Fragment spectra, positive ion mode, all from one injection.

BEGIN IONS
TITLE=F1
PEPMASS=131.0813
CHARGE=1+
42.0337 326 C2H4N+
44.0495 999 C2H6N+
57.0781 341
END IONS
The ion is C5H11N2O2+. It comes off at 0.0 min. CE 50.

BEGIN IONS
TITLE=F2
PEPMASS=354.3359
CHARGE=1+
57.0699 999 C4H9+
59.0489 526 C3H7O+
65.9976 455
67.0542 701 C5H7+
71.0855 532 C5H11+
81.0699 712 C6H9+
83.0855 752 C6H11+
95.0855 997 C7H11+
171.1062 483
END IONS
The ion is C22H44NO2+. It comes off at 0.8 min. CE 50.

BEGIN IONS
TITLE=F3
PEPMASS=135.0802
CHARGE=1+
91.0543 370 C7H7+
105.0698 178 C8H9+
107.0855 999 C8H11+
109.0651 106 C7H9O+
135.0808 117 precursor
END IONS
The ion is C9H11O+. Likely class: Benzene and substituted derivatives. May be an in-source fragment. It comes off at 0.8 min. CE 50.

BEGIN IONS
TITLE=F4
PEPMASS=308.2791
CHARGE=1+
57.0699 999 C4H9+
59.0491 592 C3H7O+
71.0858 827 C5H11+
97.8993 721
END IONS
The ion is C16H38NO4+. Another ion of the same compound would help confirm this. It comes off at 0.8 min. CE 50.

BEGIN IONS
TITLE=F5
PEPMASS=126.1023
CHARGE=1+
42.0339 487 C2H4N+
44.0494 297 C2H6N+
59.0604 598 C2H7N2+
68.0495 999 C4H6N+
85.0759 172 C4H9N2+
109.0762 138 C6H9N2+
126.1019 276 precursor
END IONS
Ion C6H12N3+, likely [M+H]+ of C6H11N3; structure open. It comes off at 0.0 min. CE 50.

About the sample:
Sample origin: Homo sapiens (uninfected)
Mass spectrometer: Thermo Orbitrap Exploris 240
This injection: material: red blood cells; health: uninfected; dose: 41 µM; time: 12 h; chromatography: HILIC; Atlantis Premier BEH Z-HILIC (100 x 2.1mm, 1.7um)
Dataset: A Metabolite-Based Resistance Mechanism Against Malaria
